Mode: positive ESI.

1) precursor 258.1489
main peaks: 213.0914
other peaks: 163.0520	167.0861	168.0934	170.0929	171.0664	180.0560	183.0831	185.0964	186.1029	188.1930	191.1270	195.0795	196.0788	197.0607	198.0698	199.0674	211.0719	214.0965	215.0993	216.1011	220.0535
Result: Ion formula C16H20NO2+; adduct and structure open. Estimated probability 1.00. Eluted at 3.1 min.
Peak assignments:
- 167.0861 C13H11+ (loss of C3H9NO2)
- 185.0964 C13H13O+ (loss of C3H7NO)
- 195.0795 C14H11O+ (loss of C2H9NO)
- 213.0914 C14H13O2+ (loss of C2H7N)

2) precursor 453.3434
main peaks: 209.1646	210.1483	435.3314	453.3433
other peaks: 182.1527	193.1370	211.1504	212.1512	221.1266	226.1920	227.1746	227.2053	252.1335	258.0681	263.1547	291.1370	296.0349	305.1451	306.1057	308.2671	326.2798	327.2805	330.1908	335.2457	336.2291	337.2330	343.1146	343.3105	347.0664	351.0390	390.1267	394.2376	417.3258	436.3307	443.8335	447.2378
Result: Ion formula C24H45N4O4+; adduct and structure open. Class: Lactams. Estimated probability 1.00. Eluted at 3.3 min.
Peak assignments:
- 209.1646 C12H21N2O+
- 210.1483 C12H20NO2+
- 226.1920 C12H24N3O+
- 227.1746 C12H23N2O2+
- 252.1335 C12H18N3O3+
- 326.2798 C18H36N3O2+ (loss of C6H9NO2)
- 335.2457 C20H33NO3+•
- 343.3105 C23H39N2+ (loss of CH6N2O4)
- 435.3314 C24H43N4O3+ (loss of H2O)
- 453.3433 C24H45N4O4+ (precursor)

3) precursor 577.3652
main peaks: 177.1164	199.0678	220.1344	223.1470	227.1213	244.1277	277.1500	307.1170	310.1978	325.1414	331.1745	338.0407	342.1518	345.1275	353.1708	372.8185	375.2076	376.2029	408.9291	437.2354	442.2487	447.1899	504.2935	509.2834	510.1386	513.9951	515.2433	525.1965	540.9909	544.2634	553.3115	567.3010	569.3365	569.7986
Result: No confident match or formula. Eluted at 4.0 min.

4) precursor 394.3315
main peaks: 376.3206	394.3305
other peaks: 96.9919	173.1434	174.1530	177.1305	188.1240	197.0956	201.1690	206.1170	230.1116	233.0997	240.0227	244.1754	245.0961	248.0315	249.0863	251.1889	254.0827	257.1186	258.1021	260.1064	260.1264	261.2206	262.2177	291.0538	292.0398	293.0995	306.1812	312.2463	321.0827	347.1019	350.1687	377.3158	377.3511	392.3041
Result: Ion formula C24H44NO3+; adduct and structure open. Estimated probability 0.99. Eluted at 6.0 min.
Peak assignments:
- 96.9919 C4HO3+
- 206.1170 C12H16NO2+ (loss of C12H28O)
- 261.2206 C18H29O+ (loss of C6H15NO2)
- 376.3206 C24H42NO2+ (loss of H2O)
- 394.3305 C24H44NO3+ (precursor)

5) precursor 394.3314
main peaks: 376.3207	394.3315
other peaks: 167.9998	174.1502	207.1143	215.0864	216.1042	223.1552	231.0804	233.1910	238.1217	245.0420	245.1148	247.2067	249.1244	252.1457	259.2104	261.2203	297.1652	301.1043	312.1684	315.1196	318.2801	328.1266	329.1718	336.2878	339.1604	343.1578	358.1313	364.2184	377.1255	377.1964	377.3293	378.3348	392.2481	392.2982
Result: Ion formula C24H44NO3+; adduct and structure open. Estimated probability 0.99. Eluted at 6.1 min.
Peak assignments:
- 261.2203 C18H29O+ (loss of C6H15NO2)
- 318.2801 C21H36NO+ (loss of C3H8O2)
- 336.2878 C21H38NO2+ (loss of C3H6O)
- 376.3207 C24H42NO2+ (loss of H2O)
- 377.3293 C24H43NO2+•
- 394.3315 C24H44NO3+ (precursor)

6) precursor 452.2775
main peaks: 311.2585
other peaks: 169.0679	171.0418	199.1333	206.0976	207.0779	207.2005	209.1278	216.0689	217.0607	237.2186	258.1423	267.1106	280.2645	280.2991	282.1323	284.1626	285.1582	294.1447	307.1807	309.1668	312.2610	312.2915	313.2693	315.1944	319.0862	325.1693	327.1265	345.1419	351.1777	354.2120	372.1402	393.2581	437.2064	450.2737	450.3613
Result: LPE 16:1, C21H42NO7P, [M+H]+; lysophosphatidylethanolamine by its class-specific fragments. The chain is known only by its carbons and double bonds. Eluted at 6.1 min.
Peak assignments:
- 171.0418 C4H12O5P+
- 207.0779 C8H16O4P+
- 280.2645 C18H34NO+ (loss of C3H9O6P)
- 280.2991 C19H38N+ (loss of C2H5O7P)
- 284.1626 C11H27NO5P+ (loss of C10H16O2)
- 311.2585 C19H35O3+ (loss of C2H8NO4P)
- 315.1944 C20H27O3+ (loss of CH16NO4P)

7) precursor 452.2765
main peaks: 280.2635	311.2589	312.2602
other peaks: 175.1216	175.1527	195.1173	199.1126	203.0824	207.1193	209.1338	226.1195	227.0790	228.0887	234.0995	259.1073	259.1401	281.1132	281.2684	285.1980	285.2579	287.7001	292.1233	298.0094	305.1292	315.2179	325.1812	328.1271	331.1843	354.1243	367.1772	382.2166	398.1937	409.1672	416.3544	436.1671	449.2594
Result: Level 3: LPE 16:1 | C21H42NO7P | [M+H]+. Double-bond position and branching are not determined. Eluted at 6.1 min.
Peak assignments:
- 195.1173 C15H15+
- 203.0824 C9H16O3P+
- 226.1195 C8H21NO4P+
- 280.2635 C18H34NO+ (loss of C3H9O6P)
- 311.2589 C19H35O3+ (loss of C2H8NO4P)

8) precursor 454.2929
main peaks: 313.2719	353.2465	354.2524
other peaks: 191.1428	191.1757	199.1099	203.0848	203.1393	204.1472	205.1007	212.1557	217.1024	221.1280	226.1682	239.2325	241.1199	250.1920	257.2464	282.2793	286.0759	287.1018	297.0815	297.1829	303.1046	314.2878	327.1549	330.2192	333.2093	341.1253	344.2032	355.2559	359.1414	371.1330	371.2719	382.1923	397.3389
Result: LPE 16:0, C21H44NO7P, [M+H]+; lysophosphatidylethanolamine by its class-specific fragments. Eluted at 6.4 min.
Peak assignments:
- 191.1428 C13H19O+
- 199.1099 C7H20O4P+
- 205.1007 C16H13+
- 241.1199 C9H22O5P+
- 257.2464 C16H33O2+ (loss of C5H12NO5P)
- 282.2793 C18H36NO+ (loss of C3H9O6P)
- 297.1829 C13H30O5P+ (loss of C8H15NO2)
- 313.2719 C19H37O3+ (loss of C2H8NO4P)
- 327.1549 C13H28O7P+ (loss of C8H17N)
- 353.2465 C17H38O5P+ (loss of C4H7NO2)

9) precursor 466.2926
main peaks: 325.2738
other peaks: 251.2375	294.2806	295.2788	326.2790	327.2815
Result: Fragments are those of a lysophosphatidylethanolamine. Mass fits LPE 17:1, C22H44NO7P, as [M+H]+. The chain is known only by its carbons and double bonds. Eluted at 6.4 min.
Peak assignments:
- 325.2738 C20H37O3+ (loss of C2H8NO4P)

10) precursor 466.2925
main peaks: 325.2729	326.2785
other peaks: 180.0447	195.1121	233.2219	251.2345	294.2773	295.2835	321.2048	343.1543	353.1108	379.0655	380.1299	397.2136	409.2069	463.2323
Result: lysophosphatidylethanolamine; LPE 17:1; C22H44NO7P; [M+H]+. Eluted at 6.4 min.
Peak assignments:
- 325.2729 C20H37O3+ (loss of C2H8NO4P)

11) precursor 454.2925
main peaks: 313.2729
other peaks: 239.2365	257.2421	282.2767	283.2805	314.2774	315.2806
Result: [M+H]+ of LPE 16:0, C21H44NO7P (rule-based lipid annotation). Eluted at 6.5 min.
Peak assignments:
- 313.2729 C19H37O3+ (loss of C2H8NO4P)

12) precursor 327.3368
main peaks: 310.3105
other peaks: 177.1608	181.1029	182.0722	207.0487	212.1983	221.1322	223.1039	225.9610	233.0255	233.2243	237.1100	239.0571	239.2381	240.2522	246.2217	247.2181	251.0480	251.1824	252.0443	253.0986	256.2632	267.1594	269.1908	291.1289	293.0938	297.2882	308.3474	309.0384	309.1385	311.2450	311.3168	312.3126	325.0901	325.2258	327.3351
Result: Likely formula C20H42N2O ([M+H]+, ion C20H43N2O+). Estimated probability 0.95. Eluted at 6.5 min.
Peak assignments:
- 256.2632 C16H34NO+ (loss of C4H9N)
- 310.3105 C20H40NO+ (loss of NH3)
- 327.3351 C20H43N2O+ (precursor)
Ranked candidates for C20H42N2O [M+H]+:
- N-(2-aminoethyl)octadecanamide, CCCCCCCCCCCCCCCCCC(=O)NCCN: 8%
- palmitoylputrescine, CCCCCCCCCCCCCCCC(=O)NCCCCN: 8%
- none of these: 84%

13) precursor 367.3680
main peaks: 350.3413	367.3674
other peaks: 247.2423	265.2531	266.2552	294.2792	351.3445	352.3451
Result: Ion formula C23H47N2O+; adduct and structure open. Estimated probability 1.00. Eluted at 6.8 min.
Peak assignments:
- 265.2531 C18H33O+ (loss of C5H14N2)
- 294.2792 C19H36NO+ (loss of C4H11N)
- 350.3413 C23H44NO+ (loss of NH3)
- 367.3674 C23H47N2O+ (precursor)

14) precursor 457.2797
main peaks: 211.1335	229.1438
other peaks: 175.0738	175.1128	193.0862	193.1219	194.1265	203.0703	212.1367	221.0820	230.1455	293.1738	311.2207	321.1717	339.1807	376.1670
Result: Ion formula C24H41O8+; adduct and structure open. Estimated probability 0.97. Eluted at 6.8 min.
Peak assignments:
- 193.0862 C11H13O3+
- 193.1219 C12H17O2+
- 211.1335 C12H19O3+
- 229.1438 C12H21O4+
- 339.1807 C18H27O6+ (loss of C6H14O2)

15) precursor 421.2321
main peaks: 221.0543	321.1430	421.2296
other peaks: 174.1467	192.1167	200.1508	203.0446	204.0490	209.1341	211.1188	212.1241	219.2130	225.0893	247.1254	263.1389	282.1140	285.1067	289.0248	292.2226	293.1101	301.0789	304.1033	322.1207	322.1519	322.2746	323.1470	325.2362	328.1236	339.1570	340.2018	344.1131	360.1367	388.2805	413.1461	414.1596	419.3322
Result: No confident match or formula. Eluted at 6.9 min.

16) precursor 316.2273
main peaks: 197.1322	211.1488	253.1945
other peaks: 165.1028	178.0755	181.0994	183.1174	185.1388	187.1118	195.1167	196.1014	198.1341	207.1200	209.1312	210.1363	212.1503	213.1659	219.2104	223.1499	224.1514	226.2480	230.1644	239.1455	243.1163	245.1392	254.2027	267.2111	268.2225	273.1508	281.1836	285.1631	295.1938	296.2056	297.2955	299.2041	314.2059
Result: Ion formula C20H30NO2+; adduct and structure open. Estimated probability 0.99. Eluted at 6.9 min.
Peak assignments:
- 197.1322 C15H17+ (loss of C5H13NO2)
- 211.1488 C16H19+ (loss of C4H11NO2)
- 253.1945 C19H25+ (loss of CH5NO2)

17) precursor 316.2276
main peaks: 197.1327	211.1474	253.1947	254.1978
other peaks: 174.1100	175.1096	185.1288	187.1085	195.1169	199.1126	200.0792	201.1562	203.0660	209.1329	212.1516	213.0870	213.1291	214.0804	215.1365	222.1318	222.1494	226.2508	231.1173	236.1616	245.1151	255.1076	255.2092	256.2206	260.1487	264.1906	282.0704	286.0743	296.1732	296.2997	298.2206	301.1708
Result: Ion formula C20H30NO2+; adduct and structure open. Estimated probability 0.92. Eluted at 7.0 min.
Peak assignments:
- 197.1327 C15H17+ (loss of C5H13NO2)
- 211.1474 C16H19+ (loss of C4H11NO2)
- 222.1494 C13H20NO2+ (loss of C7H10)
- 253.1947 C19H25+ (loss of CH5NO2)
- 255.2092 C19H27+ (loss of CH3NO2)

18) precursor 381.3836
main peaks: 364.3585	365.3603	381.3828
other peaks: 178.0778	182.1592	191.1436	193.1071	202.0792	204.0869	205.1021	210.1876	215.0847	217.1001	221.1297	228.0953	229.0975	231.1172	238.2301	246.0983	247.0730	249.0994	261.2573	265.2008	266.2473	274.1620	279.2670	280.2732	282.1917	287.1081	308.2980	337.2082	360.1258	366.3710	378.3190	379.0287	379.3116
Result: Likely formula C24H48N2O ([M+H]+, ion C24H49N2O+). Estimated probability 0.96. Eluted at 7.2 min.
Peak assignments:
- 191.1436 C13H19O+ (loss of C11H30N2)
- 266.2473 C17H32NO+ (loss of C7H17N)
- 279.2670 C19H35O+ (loss of C5H14N2)
- 364.3585 C24H46NO+ (loss of NH3)
- 381.3828 C24H49N2O+ (precursor)

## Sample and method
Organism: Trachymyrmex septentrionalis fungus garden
Instrument: maXis
Extract: dichloromethane/methanol
Material: fungus garden
Method: C18 reversed phase, ESI, maXis Q-TOF
Study: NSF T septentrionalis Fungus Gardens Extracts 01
